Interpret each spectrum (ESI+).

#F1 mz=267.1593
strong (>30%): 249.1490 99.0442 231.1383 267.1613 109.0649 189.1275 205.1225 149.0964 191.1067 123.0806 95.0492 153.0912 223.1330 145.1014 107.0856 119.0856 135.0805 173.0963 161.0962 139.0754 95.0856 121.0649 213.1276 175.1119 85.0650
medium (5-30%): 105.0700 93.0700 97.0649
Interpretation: Unknown. Observed at 289 s.

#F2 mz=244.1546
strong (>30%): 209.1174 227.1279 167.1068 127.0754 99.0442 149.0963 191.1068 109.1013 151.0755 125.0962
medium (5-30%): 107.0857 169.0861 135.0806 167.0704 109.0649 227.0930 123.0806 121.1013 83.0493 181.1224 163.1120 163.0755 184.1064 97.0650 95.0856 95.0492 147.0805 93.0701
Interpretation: Composition C12H22NO4+; not identified further. Observed at 289 s.

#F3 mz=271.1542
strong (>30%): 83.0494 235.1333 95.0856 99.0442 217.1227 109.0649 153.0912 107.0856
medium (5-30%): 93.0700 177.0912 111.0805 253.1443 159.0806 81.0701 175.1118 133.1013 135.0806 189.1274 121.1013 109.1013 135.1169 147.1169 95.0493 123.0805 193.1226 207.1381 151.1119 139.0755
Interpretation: Composition C14H23O5+; not identified further. Observed at 292 s.

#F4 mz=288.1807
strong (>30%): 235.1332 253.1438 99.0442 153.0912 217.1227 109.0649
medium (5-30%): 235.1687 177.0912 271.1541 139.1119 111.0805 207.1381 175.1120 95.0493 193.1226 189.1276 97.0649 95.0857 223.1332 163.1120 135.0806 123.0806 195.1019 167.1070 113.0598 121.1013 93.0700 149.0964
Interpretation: Composition C14H26NO5+; not identified further. Observed at 293 s.

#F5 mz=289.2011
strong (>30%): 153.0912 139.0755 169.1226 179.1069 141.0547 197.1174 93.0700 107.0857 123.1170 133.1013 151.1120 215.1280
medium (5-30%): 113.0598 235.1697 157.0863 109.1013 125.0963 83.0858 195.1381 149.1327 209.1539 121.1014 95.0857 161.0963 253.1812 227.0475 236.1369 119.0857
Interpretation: Composition C15H29O5+; not identified further. Observed at 294 s.

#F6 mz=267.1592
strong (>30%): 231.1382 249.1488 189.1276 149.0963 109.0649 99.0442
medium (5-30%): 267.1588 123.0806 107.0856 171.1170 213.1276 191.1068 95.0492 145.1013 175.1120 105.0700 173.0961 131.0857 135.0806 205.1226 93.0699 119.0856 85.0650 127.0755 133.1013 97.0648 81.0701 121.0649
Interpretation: Composition C15H23O4+; not identified further. Observed at 294 s.
Possible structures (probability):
  0.05 Dihydroartemisinin, CC1CCC2C(C)C(O)OC3OC4(C)CCC1C32OO4 as [M+H-H2O]+
  0.05 CC1=COC2OC3(C)CCC4C(C)CCC1C24OO3 as [M+H]+
  0.90 not listed

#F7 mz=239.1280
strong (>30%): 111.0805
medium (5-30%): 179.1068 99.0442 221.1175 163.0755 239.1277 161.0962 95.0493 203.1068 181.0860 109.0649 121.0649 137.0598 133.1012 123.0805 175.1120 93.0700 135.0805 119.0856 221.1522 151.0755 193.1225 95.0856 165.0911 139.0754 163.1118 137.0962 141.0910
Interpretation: C13H19O4+; most likely C13H18O4 as [M+H]+. No structure assigned. Observed at 296 s.

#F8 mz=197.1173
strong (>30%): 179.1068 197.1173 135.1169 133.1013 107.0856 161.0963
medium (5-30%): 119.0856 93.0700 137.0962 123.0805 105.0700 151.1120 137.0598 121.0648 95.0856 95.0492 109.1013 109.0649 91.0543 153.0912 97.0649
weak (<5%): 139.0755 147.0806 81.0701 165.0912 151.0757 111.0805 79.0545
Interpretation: C11H16O3, seen as [M+H]+. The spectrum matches Loliolide, CC1(C)CC(O)CC2(C)OC(=O)C=C12 (MSI level 2). Compound class: Organoheterocyclic compounds / Benzofurans. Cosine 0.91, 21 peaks. Co-elutes with F5, which gives this ion as a fragment: possibly formed in the source. Observed at 297 s.

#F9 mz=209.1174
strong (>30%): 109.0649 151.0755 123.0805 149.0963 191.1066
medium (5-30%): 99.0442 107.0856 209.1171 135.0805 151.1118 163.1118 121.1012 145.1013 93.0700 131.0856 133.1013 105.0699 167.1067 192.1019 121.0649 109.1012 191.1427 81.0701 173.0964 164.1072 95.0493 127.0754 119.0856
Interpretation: Composition C12H17O3+; not identified further. Observed at 298 s.

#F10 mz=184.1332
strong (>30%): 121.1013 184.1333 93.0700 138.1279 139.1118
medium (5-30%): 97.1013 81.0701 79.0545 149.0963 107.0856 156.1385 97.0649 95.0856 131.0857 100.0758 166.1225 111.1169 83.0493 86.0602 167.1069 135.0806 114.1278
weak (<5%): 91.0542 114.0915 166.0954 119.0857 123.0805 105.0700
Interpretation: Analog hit: Sebacic acid | O=C(O)CCCCCCCCC(=O)O | [M+H-H2O]+ | delta -0.9840 | +HN -O. Ion formula C10H18NO2+. Treat the relationship as a lead only. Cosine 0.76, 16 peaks. Observed at 299 s.

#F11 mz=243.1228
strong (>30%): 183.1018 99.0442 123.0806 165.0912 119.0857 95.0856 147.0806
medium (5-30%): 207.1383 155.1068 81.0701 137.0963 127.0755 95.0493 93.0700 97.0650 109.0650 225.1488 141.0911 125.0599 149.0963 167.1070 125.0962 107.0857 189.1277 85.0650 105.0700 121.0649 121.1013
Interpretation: C12H19O5+; most likely C12H18O5 as [M+H]+. No structure assigned. Observed at 299 s.

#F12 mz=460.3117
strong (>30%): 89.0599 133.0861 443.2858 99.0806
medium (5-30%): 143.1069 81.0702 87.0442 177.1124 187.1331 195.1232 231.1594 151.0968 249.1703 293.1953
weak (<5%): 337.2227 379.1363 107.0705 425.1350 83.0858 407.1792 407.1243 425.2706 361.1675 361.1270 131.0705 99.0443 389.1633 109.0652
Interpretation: C20H46NO10+; most likely C20H42O10 as [M+NH4]+. No structure assigned. Likely class: Organooxygen compounds. Observed at 299 s.

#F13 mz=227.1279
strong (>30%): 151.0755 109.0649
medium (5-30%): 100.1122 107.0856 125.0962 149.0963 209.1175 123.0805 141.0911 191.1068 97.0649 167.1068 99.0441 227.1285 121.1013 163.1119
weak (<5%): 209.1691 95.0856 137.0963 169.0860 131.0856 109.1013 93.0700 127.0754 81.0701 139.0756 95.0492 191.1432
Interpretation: Composition C12H19O4+; not identified further. Observed at 301 s.

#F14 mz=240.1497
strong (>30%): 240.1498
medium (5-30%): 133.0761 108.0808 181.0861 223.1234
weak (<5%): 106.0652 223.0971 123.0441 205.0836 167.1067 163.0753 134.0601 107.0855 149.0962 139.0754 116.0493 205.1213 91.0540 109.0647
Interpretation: [M+H]+ of C15H17N3: Ditolylguanidine, Cc1ccccc1N=C(N)Nc1ccccc1C. Likely class: Benzene and substituted derivatives. Observed at 303 s.
Possible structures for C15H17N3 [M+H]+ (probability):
  0.91 Ditolylguanidine, Cc1ccccc1N=C(N)Nc1ccccc1C
  0.09 not listed

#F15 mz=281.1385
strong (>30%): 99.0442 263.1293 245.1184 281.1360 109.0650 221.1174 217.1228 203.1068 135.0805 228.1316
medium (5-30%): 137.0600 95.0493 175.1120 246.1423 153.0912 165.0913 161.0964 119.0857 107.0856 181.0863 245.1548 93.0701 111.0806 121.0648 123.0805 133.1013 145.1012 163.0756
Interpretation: Composition C15H21O5+; not identified further. Observed at 303 s.

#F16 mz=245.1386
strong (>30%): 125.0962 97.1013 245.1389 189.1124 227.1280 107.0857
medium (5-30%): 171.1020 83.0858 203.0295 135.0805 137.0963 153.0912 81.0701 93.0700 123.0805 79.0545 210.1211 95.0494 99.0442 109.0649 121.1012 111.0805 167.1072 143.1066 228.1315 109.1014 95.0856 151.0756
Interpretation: Composition C12H21O5+; not identified further. Observed at 304 s.

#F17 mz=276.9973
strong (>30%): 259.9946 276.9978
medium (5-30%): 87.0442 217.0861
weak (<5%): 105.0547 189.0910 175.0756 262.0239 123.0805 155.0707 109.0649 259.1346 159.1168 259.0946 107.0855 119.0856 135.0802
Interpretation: No annotation. Observed at 305 s.

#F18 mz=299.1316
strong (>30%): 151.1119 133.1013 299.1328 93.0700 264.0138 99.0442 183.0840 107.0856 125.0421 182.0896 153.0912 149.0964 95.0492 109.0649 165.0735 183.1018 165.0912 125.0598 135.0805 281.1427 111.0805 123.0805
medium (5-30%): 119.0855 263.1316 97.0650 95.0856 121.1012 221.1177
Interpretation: Composition C15H23O4S+; not identified further. Observed at 305 s.

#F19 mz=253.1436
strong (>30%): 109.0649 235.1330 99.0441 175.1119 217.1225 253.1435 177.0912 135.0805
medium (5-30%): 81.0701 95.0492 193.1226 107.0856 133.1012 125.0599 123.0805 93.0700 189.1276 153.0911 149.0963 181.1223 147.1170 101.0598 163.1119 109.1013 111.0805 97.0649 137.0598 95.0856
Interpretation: Composition C14H21O4+; not identified further. Observed at 307 s.

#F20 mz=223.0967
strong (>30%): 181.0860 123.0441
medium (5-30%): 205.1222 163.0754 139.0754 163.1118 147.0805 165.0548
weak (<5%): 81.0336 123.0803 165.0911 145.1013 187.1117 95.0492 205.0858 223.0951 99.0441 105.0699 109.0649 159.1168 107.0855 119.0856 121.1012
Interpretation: Composition C12H15O4+; not identified further. Observed at 307 s.

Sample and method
Source given for the study: environmental samples
Acquired on: Q Exactive
Study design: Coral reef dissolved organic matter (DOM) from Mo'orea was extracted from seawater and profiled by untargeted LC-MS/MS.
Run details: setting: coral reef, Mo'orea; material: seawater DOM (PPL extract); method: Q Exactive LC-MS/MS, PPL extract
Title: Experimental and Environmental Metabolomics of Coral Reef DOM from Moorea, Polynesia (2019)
